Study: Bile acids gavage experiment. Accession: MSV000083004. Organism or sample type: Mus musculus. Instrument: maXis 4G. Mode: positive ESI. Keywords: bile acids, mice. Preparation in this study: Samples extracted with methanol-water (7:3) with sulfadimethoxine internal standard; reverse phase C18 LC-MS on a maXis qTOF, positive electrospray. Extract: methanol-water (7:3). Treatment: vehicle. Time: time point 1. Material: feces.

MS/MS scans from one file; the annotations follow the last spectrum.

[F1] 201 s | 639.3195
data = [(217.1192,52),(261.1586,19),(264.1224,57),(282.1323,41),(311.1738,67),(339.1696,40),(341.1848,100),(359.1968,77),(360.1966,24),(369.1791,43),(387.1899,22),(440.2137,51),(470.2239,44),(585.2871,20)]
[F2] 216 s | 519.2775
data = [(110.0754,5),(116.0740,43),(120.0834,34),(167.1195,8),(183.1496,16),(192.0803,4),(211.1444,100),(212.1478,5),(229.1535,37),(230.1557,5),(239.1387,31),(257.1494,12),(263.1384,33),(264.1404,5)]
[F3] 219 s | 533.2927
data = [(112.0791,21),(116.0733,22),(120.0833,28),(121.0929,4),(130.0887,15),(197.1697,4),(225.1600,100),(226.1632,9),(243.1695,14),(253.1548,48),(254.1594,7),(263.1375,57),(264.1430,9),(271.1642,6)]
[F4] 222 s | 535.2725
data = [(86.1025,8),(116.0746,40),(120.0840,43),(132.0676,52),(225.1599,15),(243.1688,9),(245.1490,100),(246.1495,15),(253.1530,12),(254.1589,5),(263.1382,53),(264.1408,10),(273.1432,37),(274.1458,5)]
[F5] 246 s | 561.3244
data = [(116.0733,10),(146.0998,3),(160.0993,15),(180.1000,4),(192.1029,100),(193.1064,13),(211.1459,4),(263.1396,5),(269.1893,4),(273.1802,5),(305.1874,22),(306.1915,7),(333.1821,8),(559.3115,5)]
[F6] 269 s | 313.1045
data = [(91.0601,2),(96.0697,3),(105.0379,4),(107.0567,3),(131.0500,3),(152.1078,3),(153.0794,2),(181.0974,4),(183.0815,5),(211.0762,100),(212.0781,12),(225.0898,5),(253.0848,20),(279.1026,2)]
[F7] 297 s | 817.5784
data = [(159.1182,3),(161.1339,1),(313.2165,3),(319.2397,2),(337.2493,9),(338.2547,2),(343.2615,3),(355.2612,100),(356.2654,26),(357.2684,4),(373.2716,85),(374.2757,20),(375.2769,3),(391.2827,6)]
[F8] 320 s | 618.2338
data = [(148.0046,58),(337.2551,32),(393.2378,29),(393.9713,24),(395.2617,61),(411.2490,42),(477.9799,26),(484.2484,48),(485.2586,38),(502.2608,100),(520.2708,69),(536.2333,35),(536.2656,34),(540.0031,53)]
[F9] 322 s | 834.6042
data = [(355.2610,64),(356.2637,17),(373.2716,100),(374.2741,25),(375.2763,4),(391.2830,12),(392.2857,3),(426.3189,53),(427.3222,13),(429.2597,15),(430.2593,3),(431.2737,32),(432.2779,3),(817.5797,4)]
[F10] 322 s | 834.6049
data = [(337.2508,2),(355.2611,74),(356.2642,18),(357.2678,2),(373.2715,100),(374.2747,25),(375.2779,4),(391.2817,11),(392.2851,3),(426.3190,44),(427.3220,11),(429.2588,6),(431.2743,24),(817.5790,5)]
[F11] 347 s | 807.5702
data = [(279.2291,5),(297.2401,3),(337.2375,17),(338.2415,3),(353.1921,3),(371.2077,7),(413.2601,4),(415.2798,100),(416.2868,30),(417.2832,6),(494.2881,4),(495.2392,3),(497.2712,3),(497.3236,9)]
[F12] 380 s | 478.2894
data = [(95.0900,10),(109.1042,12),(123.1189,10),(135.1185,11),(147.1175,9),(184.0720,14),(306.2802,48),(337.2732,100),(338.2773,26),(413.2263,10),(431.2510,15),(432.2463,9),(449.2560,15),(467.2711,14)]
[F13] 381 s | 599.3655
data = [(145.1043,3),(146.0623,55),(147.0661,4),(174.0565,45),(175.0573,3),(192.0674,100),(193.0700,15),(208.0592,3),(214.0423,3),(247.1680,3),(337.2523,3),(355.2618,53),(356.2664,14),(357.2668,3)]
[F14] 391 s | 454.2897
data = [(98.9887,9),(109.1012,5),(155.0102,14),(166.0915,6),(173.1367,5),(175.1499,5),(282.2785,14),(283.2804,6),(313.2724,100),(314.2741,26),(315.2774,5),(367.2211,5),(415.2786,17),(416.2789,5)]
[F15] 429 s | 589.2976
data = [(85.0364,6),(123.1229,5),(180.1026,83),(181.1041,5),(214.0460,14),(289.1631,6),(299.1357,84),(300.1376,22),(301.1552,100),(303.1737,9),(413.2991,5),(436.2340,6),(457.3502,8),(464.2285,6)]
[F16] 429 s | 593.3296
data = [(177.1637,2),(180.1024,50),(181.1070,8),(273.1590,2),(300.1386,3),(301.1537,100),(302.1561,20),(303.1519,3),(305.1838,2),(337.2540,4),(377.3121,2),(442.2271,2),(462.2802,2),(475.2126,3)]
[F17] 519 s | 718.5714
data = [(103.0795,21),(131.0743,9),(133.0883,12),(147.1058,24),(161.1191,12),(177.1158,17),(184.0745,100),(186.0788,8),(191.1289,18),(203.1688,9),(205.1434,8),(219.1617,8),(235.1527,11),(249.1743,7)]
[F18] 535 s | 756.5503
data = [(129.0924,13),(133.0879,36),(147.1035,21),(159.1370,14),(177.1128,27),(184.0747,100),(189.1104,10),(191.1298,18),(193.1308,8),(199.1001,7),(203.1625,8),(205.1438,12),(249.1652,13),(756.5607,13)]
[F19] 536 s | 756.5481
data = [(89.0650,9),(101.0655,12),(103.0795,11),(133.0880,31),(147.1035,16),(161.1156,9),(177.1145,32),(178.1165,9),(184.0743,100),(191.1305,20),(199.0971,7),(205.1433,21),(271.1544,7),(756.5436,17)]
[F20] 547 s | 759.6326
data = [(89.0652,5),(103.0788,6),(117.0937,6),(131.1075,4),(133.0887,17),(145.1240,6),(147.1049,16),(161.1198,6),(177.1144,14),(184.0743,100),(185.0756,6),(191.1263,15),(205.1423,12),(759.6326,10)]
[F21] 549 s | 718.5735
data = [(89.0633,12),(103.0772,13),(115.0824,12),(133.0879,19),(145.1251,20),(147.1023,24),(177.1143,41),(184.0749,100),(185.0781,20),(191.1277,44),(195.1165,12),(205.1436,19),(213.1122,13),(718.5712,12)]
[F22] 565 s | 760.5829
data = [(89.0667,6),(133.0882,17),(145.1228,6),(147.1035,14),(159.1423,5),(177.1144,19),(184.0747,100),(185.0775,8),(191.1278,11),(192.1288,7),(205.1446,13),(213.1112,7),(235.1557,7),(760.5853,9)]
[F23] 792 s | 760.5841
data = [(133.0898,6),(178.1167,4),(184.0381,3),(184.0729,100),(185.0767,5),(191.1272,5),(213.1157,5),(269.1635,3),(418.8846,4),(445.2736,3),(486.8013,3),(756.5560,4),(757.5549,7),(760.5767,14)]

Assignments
F1 (639.3195): C30H47N4O11+; most likely C30H46N4O11 as [M+H]+. No structure assigned.
Annotated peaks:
585.2871 = C27H43N3O11+•
440.2137 = C18H34NO11+
360.1966 = C12H30N3O9+
359.1968 = C20H27N2O4+
339.1696 = C20H23N2O3+
264.1224 = C14H18NO4+
261.1586 = C15H21N2O2+
217.1192 = C9H17N2O4+
Ranked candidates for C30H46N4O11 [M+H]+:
CC(C)CC(NC(=O)C(Cc1ccccc1)NCC(=O)C(O)C(O)C(O)CO)C(=O)NC(C(=O)N1CCCC1C(=O)O)C(C)O (in silico), p=0.15
something else, p=0.85
F2 (519.2775): The ion is C26H39N4O7+. Likely class: Carboxylic acids and derivatives.
Annotated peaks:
263.1384 = C14H19N2O3+
257.1494 = C12H21N2O4+
239.1387 = C12H19N2O3+
229.1535 = C11H21N2O3+
211.1444 = C11H19N2O2+
183.1496 = C10H19N2O+
167.1195 = C9H15N2O+
F3 (533.2927): C27H41N4O7+; most likely C27H40N4O7 as [M+H]+. No structure assigned. Estimated probability 0.91.
Annotated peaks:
271.1642 = C13H23N2O4+
253.1548 = C13H21N2O3+
243.1695 = C12H23N2O3+
225.1600 = C12H21N2O2+
F4 (535.2725): The ion is C26H39N4O8+. Estimated probability 0.94.
Annotated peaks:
273.1432 = C12H21N2O5+
263.1382 = C14H19N2O3+
245.1490 = C11H21N2O4+
243.1688 = C12H23N2O3+
225.1599 = C12H21N2O2+
132.0676 = C8H8N2+•
F5 (561.3244): C29H45N4O7+; most likely C29H44N4O7 as [M+H]+. No structure assigned.
Annotated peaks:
333.1821 = C18H25N2O4+
305.1874 = C17H25N2O3+
273.1802 = C13H25N2O4+
263.1396 = C14H19N2O3+
192.1029 = C11H14NO2+
160.0993 = C10H12N2+•
F6 (313.1045): The ion is C18H17O5+. Estimated probability 0.98.
Annotated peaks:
253.0848 = C16H13O3+ (C2H4O2 lost)
225.0898 = C15H13O2+ (C3H4O3 lost)
211.0762 = C14H11O2+
183.0815 = C13H11O+
F7 (817.5784): The ion is C48H81O10+. Estimated probability 1.00.
Annotated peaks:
391.2827 = C24H39O4+
373.2716 = C24H37O3+
355.2612 = C24H35O2+
F8 (618.2338): C26H45NNaO10S2+; most likely C26H45NO10S2 as [M+Na]+. No structure assigned. Estimated probability 0.93.
Annotated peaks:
536.2656 = C26H43NNaO7S+ (H2O3S lost)
520.2708 = C26H43NNaO6S+ (H2O4S lost)
148.0046 = C2H7NNaO3S+
Ranked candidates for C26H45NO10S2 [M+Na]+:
3-Sulfocholyltaurine, CC(CCC(=O)NCCS(=O)(=O)O)C1CCC2C3C(O)CC4CC(OS(=O)(=O)O)CCC4(C)C3CC(O)C12C, p=0.09
CC(CCC(=O)NCCS(=O)(=O)O)C1CCC2C3C(OS(=O)(=O)O)CC4CC(O)CCC4(C)C3CC(O)C12C, p=0.05
something else, p=0.86
F9 (834.6042): The ion is C48H84NO10+.
Annotated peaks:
817.5797 = C48H81O10+ (NH3 lost)
431.2737 = C33H35+
429.2597 = C33H33+
391.2830 = C24H39O4+
373.2716 = C24H37O3+
355.2610 = C24H35O2+
F10 (834.6049): The ion is C48H84NO10+.
Annotated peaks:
817.5790 = C48H81O10+ (NH3 lost)
431.2743 = C33H35+
429.2588 = C33H33+
373.2715 = C24H37O3+
355.2611 = C24H35O2+
F11 (807.5702): The ion is C48H80NaO8+.
Annotated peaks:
415.2798 = C24H40NaO4+
371.2077 = C19H31O7+
279.2291 = C16H32NaO2+
F12 (478.2894): The ion is C23H45NO7P+. Likely class: Glycerophospholipids.
Annotated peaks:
337.2732 = C21H37O3+
306.2802 = C20H36NO+
184.0720 = C9H12O4+•
147.1175 = C11H15+
F13 (599.3655): C34H51N2O7+; most likely C34H47NO7 as [M+NH4]+. No structure assigned.
Annotated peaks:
192.0674 = C13H8N2+•
174.0565 = C10H8NO2+
Ranked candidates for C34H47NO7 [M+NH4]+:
CC(CCC(=O)O)C1CCC2C3C(O)CC4CC(OC(=O)CC5C(=O)Nc6ccccc65)CCC4(C)C3CC(O)C12C (in silico), p=0.15
something else, p=0.85
F14 (454.2897): [M+H]+ of LPE 16:0, C21H44NO7P (rule-based lipid annotation).
Annotated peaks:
313.2724 = C19H37O3+
282.2785 = C18H36NO+
155.0102 = C3H8O5P+
109.1012 = C8H13+
F15 (589.2976): C33H41N4O6+; most likely C33H40N4O6 as [M+H]+. No structure assigned. Estimated probability 0.92.
Annotated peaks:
413.2991 = C29H37N2+
303.1737 = C22H23O+
301.1552 = C17H21N2O3+
299.1357 = C12H19N4O5+
214.0460 = C7H8N3O5+
180.1026 = C10H14NO2+
Ranked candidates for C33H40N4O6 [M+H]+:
C=CC1=C(C)C(Cc2[nH]c(Cc3[nH]c(CC4NC(=O)C(C)=C4C=C)c(C)c3CCC(=O)O)c(CCC(=O)O)c2C)NC1=O, p=0.30
something else, p=0.70
F16 (593.3296): C33H45N4O6+; most likely C33H44N4O6 as [M+H]+. No structure assigned. Estimated probability 0.97.
Annotated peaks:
301.1537 = C17H21N2O3+
180.1024 = C10H14NO2+
Ranked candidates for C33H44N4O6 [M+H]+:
Urobilinogen, CCC1=C(C)C(Cc2[nH]c(Cc3[nH]c(CC4NC(=O)C(C)=C4CC)c(C)c3CCC(=O)O)c(CCC(=O)O)c2C)NC1=O, p=0.45
something else, p=0.55
F17 (718.5714): Level 3: PC O-32:1 | C40H80NO7P | [M+H]+.
Annotated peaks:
205.1434 = C10H21O4+
191.1289 = C9H19O4+
177.1158 = C11H15NO+•
161.1191 = C11H15N+•
F18 (756.5503): Fragments are those of a phosphatidylcholine. Mass fits PC 34:3, C42H78NO8P, as [M+H]+.
Annotated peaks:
756.5607 = precursor
249.1652 = C19H21+
205.1438 = C10H21O4+
191.1298 = C12H17NO+•
159.1370 = C9H19O2+
147.1035 = C10H13N+•
129.0924 = C7H13O2+
F19 (756.5481): PC 34:3, C42H78NO8P, [M+H]+; phosphatidylcholine by its class-specific fragments. Only the total of carbons and double bonds is known.
Annotated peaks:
271.1544 = C14H23O5+
205.1433 = C10H21O4+
199.0971 = C10H15O4+
191.1305 = C12H17NO+•
184.0743 = C5H15NO4P+
147.1035 = C10H13N+•
F20 (759.6326): Level 3: SM 38:1;O2 | C43H87N2O6P | [M+H]+.
Annotated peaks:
759.6326 = precursor
184.0743 = C5H15NO4P+
131.1075 = C7H15O2+
F21 (718.5735): Lipid: PC O-32:1 (C40H80NO7P, [M+H]+).
Annotated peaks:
718.5712 = precursor
213.1122 = C11H17O4+
205.1436 = C10H21O4+
195.1165 = C15H15+
191.1277 = C9H19O4+
147.1023 = C7H15O3+
F22 (760.5829): [M+H]+ of PC 34:1, C42H82NO8P (rule-based lipid annotation).
Annotated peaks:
760.5853 = precursor
235.1557 = C11H23O5+
213.1112 = C11H17O4+
205.1446 = C10H21O4+
191.1278 = C9H19O4+
147.1035 = C10H13N+•
145.1228 = C8H17O2+
F23 (760.5841): phosphatidylcholine; PC 34:1; C42H82NO8P; [M+H]+.
Annotated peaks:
191.1272 = C9H19O4+
184.0729 = C5H15NO4P+
